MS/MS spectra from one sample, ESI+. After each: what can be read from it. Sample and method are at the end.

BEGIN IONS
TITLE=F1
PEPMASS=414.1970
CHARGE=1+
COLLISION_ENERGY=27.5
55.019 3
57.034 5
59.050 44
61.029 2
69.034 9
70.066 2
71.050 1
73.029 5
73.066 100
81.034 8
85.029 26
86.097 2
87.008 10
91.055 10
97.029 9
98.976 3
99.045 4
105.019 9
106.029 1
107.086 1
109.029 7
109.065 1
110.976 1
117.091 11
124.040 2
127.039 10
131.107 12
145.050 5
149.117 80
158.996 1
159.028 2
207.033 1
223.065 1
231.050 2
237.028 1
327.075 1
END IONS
Ion C16H32NO11+, likely [M+NH4]+ of C16H28O11; structure open.
Peak assignments: m/z 57.034 C3H5O+; m/z 59.050 C3H7O+; m/z 69.034 C4H5O+; m/z 73.029 C3H5O2+; m/z 73.066 C4H9O+; m/z 81.034 C5H5O+; m/z 85.029 C4H5O2+; m/z 87.008 C3H3O3+; m/z 91.055 C7H7+; m/z 97.029 C5H5O2+; m/z 99.045 C5H7O2+; m/z 105.019 C3H5O4+; m/z 109.029 C6H5O2+; m/z 117.091 C6H13O2+; m/z 127.039 C6H7O3+; m/z 131.107 C7H15O2+; m/z 145.050 C6H9O4+; m/z 149.117 C7H17O3+

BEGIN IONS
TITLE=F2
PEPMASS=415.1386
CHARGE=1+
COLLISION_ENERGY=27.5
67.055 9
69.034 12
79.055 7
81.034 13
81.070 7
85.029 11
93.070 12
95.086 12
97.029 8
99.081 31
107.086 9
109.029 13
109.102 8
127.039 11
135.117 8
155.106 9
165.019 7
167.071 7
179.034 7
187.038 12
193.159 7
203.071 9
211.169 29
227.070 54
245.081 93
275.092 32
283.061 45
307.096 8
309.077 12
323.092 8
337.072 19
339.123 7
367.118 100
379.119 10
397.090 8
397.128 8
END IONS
Tentative composition C22H23O8+.
Peak assignments: m/z 67.055 C5H7+; m/z 69.034 C4H5O+; m/z 79.055 C6H7+; m/z 81.034 C5H5O+; m/z 81.070 C6H9+; m/z 85.029 C4H5O2+; m/z 93.070 C7H9+; m/z 95.086 C7H11+; m/z 97.029 C5H5O2+; m/z 99.081 C6H11O+; m/z 107.086 C8H11+; m/z 109.029 C6H5O2+; m/z 109.102 C8H13+; m/z 127.039 C6H7O3+; m/z 135.117 C10H15+; m/z 155.106 C9H15O2+; m/z 165.019 C8H5O4+; m/z 167.071 C9H11O3+; m/z 179.034 C9H7O4+; m/z 187.038 C11H7O3+; m/z 203.071 C12H11O3+; m/z 227.070 C14H11O3+ (C8H12O5 lost); m/z 245.081 C14H13O4+ (C8H10O4 lost); m/z 275.092 C15H15O5+ (C7H8O3 lost); m/z 283.061 C16H11O5+ (C6H12O3 lost); m/z 309.077 C18H13O5+ (C4H10O3 lost); m/z 323.092 C19H15O5+ (C3H8O3 lost); m/z 337.072 C19H13O6+ (C3H10O2 lost); m/z 339.123 C20H19O5+ (C2H4O3 lost); m/z 367.118 C21H19O6+ (CH4O2 lost); m/z 379.119 C22H19O6+ (2 H2O lost); m/z 397.128 C22H21O7+ (H2O lost)

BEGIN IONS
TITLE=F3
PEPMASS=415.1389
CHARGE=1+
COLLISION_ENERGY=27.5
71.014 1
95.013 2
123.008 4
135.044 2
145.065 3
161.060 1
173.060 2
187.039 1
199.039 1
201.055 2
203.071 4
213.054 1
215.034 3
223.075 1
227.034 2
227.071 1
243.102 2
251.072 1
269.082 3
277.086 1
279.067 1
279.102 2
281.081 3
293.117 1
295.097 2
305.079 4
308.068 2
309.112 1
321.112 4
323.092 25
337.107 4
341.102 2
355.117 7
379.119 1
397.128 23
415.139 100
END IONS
Ion formula C22H23O8+; adduct and structure open.
Peak assignments: m/z 95.013 C5H3O2+; m/z 135.044 C8H7O2+; m/z 145.065 C10H9O+; m/z 173.060 C11H9O2+; m/z 187.039 C11H7O3+; m/z 199.039 C12H7O3+; m/z 201.055 C12H9O3+; m/z 203.071 C12H11O3+; m/z 215.034 C12H7O4+; m/z 227.034 C13H7O4+ (C9H16O4 lost); m/z 227.071 C14H11O3+ (C8H12O5 lost); m/z 243.102 C15H15O3+ (C7H8O5 lost); m/z 251.072 C16H11O3+ (C6H12O5 lost); m/z 269.082 C16H13O4+ (C6H10O4 lost); m/z 277.086 C18H13O3+ (C4H10O5 lost); m/z 279.102 C18H15O3+ (C4H8O5 lost); m/z 281.081 C17H13O4+ (C5H10O4 lost); m/z 293.117 C19H17O3+ (C3H6O5 lost); m/z 295.097 C18H15O4+ (C4H8O4 lost); m/z 309.112 C19H17O4+ (C3H6O4 lost); m/z 321.112 C20H17O4+ (C2H6O4 lost); m/z 323.092 C19H15O5+ (C3H8O3 lost); m/z 337.107 C20H17O5+ (C2H6O3 lost); m/z 341.102 C19H17O6+ (C3H6O2 lost); m/z 355.117 C20H19O6+ (C2H4O2 lost); m/z 379.119 C22H19O6+ (2 H2O lost); m/z 397.128 C22H21O7+ (H2O lost); m/z 415.139 precursor

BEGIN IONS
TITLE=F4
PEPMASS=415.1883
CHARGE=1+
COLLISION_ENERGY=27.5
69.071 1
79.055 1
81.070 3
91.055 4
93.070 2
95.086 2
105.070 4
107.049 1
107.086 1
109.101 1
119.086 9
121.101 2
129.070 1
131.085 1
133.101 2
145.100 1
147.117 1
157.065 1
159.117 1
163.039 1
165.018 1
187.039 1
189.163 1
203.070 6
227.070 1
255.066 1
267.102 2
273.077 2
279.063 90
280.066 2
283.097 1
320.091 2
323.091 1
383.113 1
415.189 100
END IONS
Ion C25H28NaO4+, likely [M+Na]+ of C25H28O4; structure open.
Peak assignments: m/z 91.055 C7H7+; m/z 105.070 C8H9+; m/z 119.086 C9H11+; m/z 203.070 C12H11O3+; m/z 279.063 C15H12NaO4+ (C10H16 lost); m/z 415.189 precursor

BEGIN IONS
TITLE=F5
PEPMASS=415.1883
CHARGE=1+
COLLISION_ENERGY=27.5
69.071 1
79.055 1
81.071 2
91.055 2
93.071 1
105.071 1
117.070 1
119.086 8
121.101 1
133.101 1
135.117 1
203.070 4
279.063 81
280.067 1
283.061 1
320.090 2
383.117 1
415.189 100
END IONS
Ion C25H28NaO4+, likely [M+Na]+ of C25H28O4; structure open.
Peak assignments: m/z 119.086 C9H11+; m/z 203.070 C12H11O3+; m/z 279.063 C15H12NaO4+ (C10H16 lost); m/z 415.189 precursor

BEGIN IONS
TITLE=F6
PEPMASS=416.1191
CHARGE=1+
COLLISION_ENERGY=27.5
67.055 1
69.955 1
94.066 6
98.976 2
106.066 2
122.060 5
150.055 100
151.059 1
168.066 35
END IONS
Tentative composition C17H22NO11+.
Peak assignments: m/z 94.066 C6H8N+; m/z 122.060 C7H8NO+; m/z 150.055 C8H8NO2+; m/z 168.066 C8H10NO3+

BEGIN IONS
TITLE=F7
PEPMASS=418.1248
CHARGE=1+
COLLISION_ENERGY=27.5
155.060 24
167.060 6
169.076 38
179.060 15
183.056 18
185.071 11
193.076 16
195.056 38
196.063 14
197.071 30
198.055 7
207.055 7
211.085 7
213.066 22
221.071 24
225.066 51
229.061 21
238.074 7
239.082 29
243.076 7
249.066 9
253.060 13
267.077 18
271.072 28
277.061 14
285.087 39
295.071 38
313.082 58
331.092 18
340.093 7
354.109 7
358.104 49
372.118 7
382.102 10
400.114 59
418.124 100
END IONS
Ion C19H20N3O8+, likely [M+H]+ of C19H19N3O8; structure open. Class: Harmala alkaloids.
Peak assignments: m/z 155.060 C10H7N2+; m/z 167.060 C11H7N2+; m/z 169.076 C11H9N2+; m/z 179.060 C12H7N2+; m/z 183.056 C11H7N2O+; m/z 185.071 C11H9N2O+; m/z 193.076 C13H9N2+; m/z 195.056 C12H7N2O+; m/z 196.063 C12H8N2O+•; m/z 197.071 C12H9N2O+; m/z 198.055 C12H8NO2+; m/z 207.055 C13H7N2O+; m/z 211.085 C10H13NO4+•; m/z 213.066 C12H9N2O2+; m/z 221.071 C14H9N2O+ (C5H11NO7 lost); m/z 225.066 C13H9N2O2+ (C6H11NO6 lost); m/z 229.061 C12H9N2O3+ (C7H11NO5 lost); m/z 238.074 C14H10N2O2+•; m/z 239.082 C14H11N2O2+ (C5H9NO6 lost); m/z 243.076 C13H11N2O3+ (C6H9NO5 lost); m/z 249.066 C15H9N2O2+ (C4H11NO6 lost); m/z 267.077 C15H11N2O3+ (C4H9NO5 lost); m/z 271.072 C14H11N2O4+ (C5H9NO4 lost); m/z 277.061 C16H9N2O3+ (C3H11NO5 lost); m/z 285.087 C15H13N2O4+ (C4H7NO4 lost); m/z 295.071 C16H11N2O4+ (C3H9NO4 lost); m/z 313.082 C16H13N2O5+ (C3H7NO3 lost); m/z 331.092 C16H15N2O6+ (C3H5NO2 lost); m/z 340.093 C17H14N3O5+ (C2H6O3 lost); m/z 354.109 C18H16N3O5+ (CH2O2 + H2O lost); m/z 358.104 C17H16N3O6+ (C2H4O2 lost); m/z 400.114 C19H18N3O7+ (H2O lost); m/z 418.124 precursor

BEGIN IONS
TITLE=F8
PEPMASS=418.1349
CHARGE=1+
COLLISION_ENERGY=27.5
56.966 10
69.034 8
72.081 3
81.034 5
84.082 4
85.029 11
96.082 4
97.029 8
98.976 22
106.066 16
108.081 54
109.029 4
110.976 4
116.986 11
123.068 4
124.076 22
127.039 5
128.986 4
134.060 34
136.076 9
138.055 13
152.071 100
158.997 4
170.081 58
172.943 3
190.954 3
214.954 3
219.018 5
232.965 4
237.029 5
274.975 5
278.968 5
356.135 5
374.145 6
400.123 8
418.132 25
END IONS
Ion formula C17H24NO11+; adduct and structure open. Class: Pyridines and derivatives.
Peak assignments: m/z 69.034 C4H5O+; m/z 81.034 C5H5O+; m/z 85.029 C4H5O2+; m/z 97.029 C5H5O2+; m/z 106.066 C7H8N+; m/z 108.081 C7H10N+; m/z 124.076 C7H10NO+; m/z 127.039 C6H7O3+; m/z 134.060 C8H8NO+; m/z 136.076 C8H10NO+; m/z 138.055 C7H8NO2+; m/z 152.071 C8H10NO2+; m/z 170.081 C8H12NO3+; m/z 356.135 C16H22NO8+ (CH2O3 lost); m/z 374.145 C16H24NO9+ (CO2 lost); m/z 418.132 precursor

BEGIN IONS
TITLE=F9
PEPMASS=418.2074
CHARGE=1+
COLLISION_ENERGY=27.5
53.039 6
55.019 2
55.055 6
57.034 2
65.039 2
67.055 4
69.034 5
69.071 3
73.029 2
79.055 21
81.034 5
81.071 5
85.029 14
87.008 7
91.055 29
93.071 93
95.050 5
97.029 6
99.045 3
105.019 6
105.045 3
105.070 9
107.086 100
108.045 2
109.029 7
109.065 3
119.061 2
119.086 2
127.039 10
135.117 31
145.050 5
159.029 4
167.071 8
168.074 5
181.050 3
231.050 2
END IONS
Ion C19H32NO9+, likely [M+NH4]+ of C19H28O9; structure open. Class: Prenol lipids.
Peak assignments: m/z 53.039 C4H5+; m/z 55.055 C4H7+; m/z 69.034 C4H5O+; m/z 79.055 C6H7+; m/z 81.034 C5H5O+; m/z 81.071 C6H9+; m/z 85.029 C4H5O2+; m/z 87.008 C3H3O3+; m/z 91.055 C7H7+; m/z 93.071 C7H9+; m/z 95.050 C6H7O+; m/z 97.029 C5H5O2+; m/z 105.019 C3H5O4+; m/z 105.070 C8H9+; m/z 107.086 C8H11+; m/z 109.029 C6H5O2+; m/z 127.039 C6H7O3+; m/z 135.117 C10H15+; m/z 145.050 C6H9O4+; m/z 159.029 C6H7O5+; m/z 167.071 C9H11O3+

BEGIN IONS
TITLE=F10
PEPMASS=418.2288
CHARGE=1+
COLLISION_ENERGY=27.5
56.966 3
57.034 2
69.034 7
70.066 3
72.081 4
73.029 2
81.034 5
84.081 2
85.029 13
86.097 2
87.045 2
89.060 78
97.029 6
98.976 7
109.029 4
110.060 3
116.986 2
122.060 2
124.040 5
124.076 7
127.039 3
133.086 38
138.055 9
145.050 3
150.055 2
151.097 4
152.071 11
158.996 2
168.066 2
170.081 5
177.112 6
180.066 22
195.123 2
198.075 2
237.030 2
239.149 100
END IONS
Ion formula C16H36NO11+; adduct and structure open. Class: Organooxygen compounds.
Peak assignments: m/z 69.034 C4H5O+; m/z 81.034 C5H5O+; m/z 85.029 C4H5O2+; m/z 89.060 C4H9O2+; m/z 97.029 C5H5O2+; m/z 133.086 C6H13O3+; m/z 152.071 C8H10NO2+; m/z 170.081 C8H12NO3+; m/z 177.112 C8H17O4+; m/z 180.066 C9H10NO3+; m/z 239.149 C10H23O6+ (C6H13NO5 lost)

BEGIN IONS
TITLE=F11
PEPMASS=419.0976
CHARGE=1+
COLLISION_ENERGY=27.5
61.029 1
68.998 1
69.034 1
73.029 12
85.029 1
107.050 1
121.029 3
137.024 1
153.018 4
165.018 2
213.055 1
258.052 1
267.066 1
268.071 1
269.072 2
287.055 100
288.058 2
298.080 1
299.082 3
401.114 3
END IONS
Putatively Kaempferol-3-O-arabinoside (C20H18O10, [M+H]+): O=c1c(OC2OCC(O)C(O)C2O)c(-c2ccc(O)cc2)oc2cc(O)cc(O)c12 A positional isomer or stereoisomer could give the same spectrum. Class: Flavonoids. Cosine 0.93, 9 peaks.
Peak assignments: m/z 73.029 C3H5O2+; m/z 121.029 C7H5O2+; m/z 137.024 C7H5O3+; m/z 153.018 C7H5O4+; m/z 165.018 C8H5O4+; m/z 213.055 C13H9O3+; m/z 287.055 C15H11O6+ (C5H8O4 lost)

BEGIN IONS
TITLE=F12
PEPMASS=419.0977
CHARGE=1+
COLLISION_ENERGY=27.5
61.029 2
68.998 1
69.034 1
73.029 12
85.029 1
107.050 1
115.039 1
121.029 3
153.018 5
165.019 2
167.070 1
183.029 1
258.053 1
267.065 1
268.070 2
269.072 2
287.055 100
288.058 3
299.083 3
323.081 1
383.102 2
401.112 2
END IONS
C20H18O10, seen as [M+H]+. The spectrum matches Kaempferol-3-O-arabinoside, O=c1c(OC2OCC(O)C(O)C2O)c(-c2ccc(O)cc2)oc2cc(O)cc(O)c12 (MSI level 2). Regioisomers cannot be ruled out by MS2. Class: Phenylpropanoids and polyketides > Flavonoids. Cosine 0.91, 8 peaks.
Peak assignments: m/z 73.029 C3H5O2+; m/z 115.039 C5H7O3+; m/z 121.029 C7H5O2+; m/z 153.018 C7H5O4+; m/z 165.019 C8H5O4+; m/z 287.055 C15H11O6+ (C5H8O4 lost)

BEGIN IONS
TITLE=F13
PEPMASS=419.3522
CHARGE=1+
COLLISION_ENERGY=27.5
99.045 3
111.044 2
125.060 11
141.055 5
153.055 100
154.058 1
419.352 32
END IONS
Ion C27H47O3+, likely [M+H]+ of C27H46O3; structure open.
Peak assignments: m/z 125.060 C7H9O2+; m/z 141.055 C7H9O3+; m/z 153.055 C8H9O3+; m/z 419.352 precursor
Structure candidates for C27H46O3 [M+H]+, most likely first: CCCCCCCCCCCCCCCCCCCCC1=CC(=O)C=C(OC)C1=O (in silico) 8%; COc1c(O)cc(O)cc1CCC(C)CCCC(C)CCCC(C)CCC=C(C)C 4%; not listed 88%

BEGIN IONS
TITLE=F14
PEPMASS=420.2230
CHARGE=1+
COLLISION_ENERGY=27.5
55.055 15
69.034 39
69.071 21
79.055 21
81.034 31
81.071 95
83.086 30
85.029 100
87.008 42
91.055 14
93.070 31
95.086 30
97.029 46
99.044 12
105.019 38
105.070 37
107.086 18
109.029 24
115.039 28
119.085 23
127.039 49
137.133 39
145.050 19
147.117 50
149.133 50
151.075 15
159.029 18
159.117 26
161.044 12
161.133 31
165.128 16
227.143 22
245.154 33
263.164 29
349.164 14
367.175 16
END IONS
Ion C19H34NO9+, likely [M+NH4]+ of C19H30O9; structure open.
Peak assignments: m/z 55.055 C4H7+; m/z 69.034 C4H5O+; m/z 69.071 C5H9+; m/z 79.055 C6H7+; m/z 81.034 C5H5O+; m/z 81.071 C6H9+; m/z 83.086 C6H11+; m/z 85.029 C4H5O2+; m/z 87.008 C3H3O3+; m/z 91.055 C7H7+; m/z 93.070 C7H9+; m/z 95.086 C7H11+; m/z 97.029 C5H5O2+; m/z 99.044 C5H7O2+; m/z 105.019 C3H5O4+; m/z 105.070 C8H9+; m/z 107.086 C8H11+; m/z 109.029 C6H5O2+; m/z 115.039 C5H7O3+; m/z 119.085 C9H11+; m/z 127.039 C6H7O3+; m/z 137.133 C10H17+; m/z 145.050 C6H9O4+; m/z 147.117 C11H15+; m/z 149.133 C11H17+; m/z 151.075 C9H11O2+; m/z 159.029 C6H7O5+; m/z 159.117 C12H15+; m/z 161.044 C6H9O5+; m/z 161.133 C12H17+; m/z 165.128 C11H17O+; m/z 227.143 C16H19O+ (C3H15NO8 lost); m/z 245.154 C16H21O2+ (C3H13NO7 lost); m/z 263.164 C16H23O3+ (C3H11NO6 lost); m/z 349.164 C19H25O6+ (H9NO3 lost); m/z 367.175 C19H27O7+ (2 H2O + NH3 lost)
Structure candidates for C19H30O9 [M+NH4]+, most likely first: CC(C)=CCCC(C)=CCOC1OC(COC(=O)CC(=O)O)C(O)C(O)C1O 18%; C=CC(C)(CCC=C(C)C)OC1OC(COC(=O)CC(=O)O)C(O)C(O)C1O 16%; not listed 66%

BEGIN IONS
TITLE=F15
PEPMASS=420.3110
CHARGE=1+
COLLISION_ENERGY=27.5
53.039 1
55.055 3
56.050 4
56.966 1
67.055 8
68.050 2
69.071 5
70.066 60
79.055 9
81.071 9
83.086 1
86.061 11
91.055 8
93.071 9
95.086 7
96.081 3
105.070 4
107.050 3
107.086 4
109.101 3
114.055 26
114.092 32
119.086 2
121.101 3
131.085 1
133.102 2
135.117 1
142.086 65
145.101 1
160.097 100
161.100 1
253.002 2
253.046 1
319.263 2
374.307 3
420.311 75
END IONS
Ion C25H42NO4+, likely [M+H]+ of C25H41NO4; structure open. Class: Carboxylic acids and derivatives.
Peak assignments: m/z 67.055 C5H7+; m/z 69.071 C5H9+; m/z 70.066 C4H8N+; m/z 79.055 C6H7+; m/z 81.071 C6H9+; m/z 86.061 C4H8NO+; m/z 91.055 C7H7+; m/z 93.071 C7H9+; m/z 95.086 C7H11+; m/z 114.055 C5H8NO2+; m/z 114.092 C6H12NO+; m/z 142.086 C7H12NO2+; m/z 160.097 C7H14NO3+; m/z 420.311 precursor

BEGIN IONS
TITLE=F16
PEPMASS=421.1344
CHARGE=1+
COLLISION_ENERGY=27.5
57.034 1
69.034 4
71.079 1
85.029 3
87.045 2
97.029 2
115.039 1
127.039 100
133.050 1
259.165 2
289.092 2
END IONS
C17H24O12, [M+H]+, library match (level 2). SMILES Cc1occc(=O)c1OC1OC(COC2OCC(O)(CO)C2O)C(O)C(O)C1O No standard was run, so an isomer is possible. Belongs to Organic oxygen compounds > Organooxygen compounds. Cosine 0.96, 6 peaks.
Peak assignments: m/z 57.034 C3H5O+; m/z 69.034 C4H5O+; m/z 85.029 C4H5O2+; m/z 87.045 C4H7O2+; m/z 97.029 C5H5O2+; m/z 127.039 C6H7O3+

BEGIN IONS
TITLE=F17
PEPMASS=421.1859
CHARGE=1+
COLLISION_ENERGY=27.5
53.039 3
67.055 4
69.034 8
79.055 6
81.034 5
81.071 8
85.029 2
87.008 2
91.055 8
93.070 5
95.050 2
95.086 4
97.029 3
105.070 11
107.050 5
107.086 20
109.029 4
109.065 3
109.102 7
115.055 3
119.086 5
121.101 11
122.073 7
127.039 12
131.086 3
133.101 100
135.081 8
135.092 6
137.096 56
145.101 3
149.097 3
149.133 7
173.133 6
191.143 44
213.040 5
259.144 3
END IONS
Ion formula C22H29O8+; adduct and structure open.
Peak assignments: m/z 69.034 C4H5O+; m/z 79.055 C6H7+; m/z 81.034 C5H5O+; m/z 81.071 C6H9+; m/z 91.055 C7H7+; m/z 93.070 C7H9+; m/z 105.070 C8H9+; m/z 107.050 C7H7O+; m/z 107.086 C8H11+; m/z 109.102 C8H13+; m/z 119.086 C9H11+; m/z 121.101 C9H13+; m/z 127.039 C6H7O3+; m/z 133.101 C10H13+; m/z 135.081 C9H11O+; m/z 137.096 C9H13O+; m/z 149.133 C11H17+; m/z 173.133 C13H17+; m/z 191.143 C13H19O+; m/z 213.040 C9H9O6+

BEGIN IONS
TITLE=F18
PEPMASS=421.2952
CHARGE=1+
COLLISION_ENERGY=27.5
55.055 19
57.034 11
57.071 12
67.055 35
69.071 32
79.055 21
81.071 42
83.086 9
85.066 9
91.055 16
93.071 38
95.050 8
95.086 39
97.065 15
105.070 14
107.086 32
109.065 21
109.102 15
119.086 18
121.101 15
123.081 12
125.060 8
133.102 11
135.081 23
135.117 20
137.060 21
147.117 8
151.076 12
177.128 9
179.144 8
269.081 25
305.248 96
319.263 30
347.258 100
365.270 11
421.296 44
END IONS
Ion formula C25H41O5+; adduct and structure open.
Peak assignments: m/z 55.055 C4H7+; m/z 57.034 C3H5O+; m/z 57.071 C4H9+; m/z 67.055 C5H7+; m/z 69.071 C5H9+; m/z 79.055 C6H7+; m/z 81.071 C6H9+; m/z 83.086 C6H11+; m/z 85.066 C5H9O+; m/z 91.055 C7H7+; m/z 93.071 C7H9+; m/z 95.050 C6H7O+; m/z 95.086 C7H11+; m/z 97.065 C6H9O+; m/z 105.070 C8H9+; m/z 107.086 C8H11+; m/z 109.065 C7H9O+; m/z 109.102 C8H13+; m/z 119.086 C9H11+; m/z 121.101 C9H13+; m/z 123.081 C8H11O+; m/z 125.060 C7H9O2+; m/z 133.102 C10H13+; m/z 135.081 C9H11O+; m/z 135.117 C10H15+; m/z 137.060 C8H9O2+; m/z 147.117 C11H15+; m/z 151.076 C9H11O2+; m/z 177.128 C12H17O+; m/z 179.144 C12H19O+; m/z 305.248 C20H33O2+ (C5H8O3 lost); m/z 319.263 C21H35O2+ (C4H6O3 lost); m/z 347.258 C22H35O3+ (C3H6O2 lost); m/z 365.270 C22H37O4+ (C3H4O lost); m/z 421.296 precursor

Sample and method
Organism listed for the study: Amorpha fruticosa
MS platform: Q Exactive
Title: Reference metabolome of Amorpha fruticosa, several tissues, redundant spectra removed
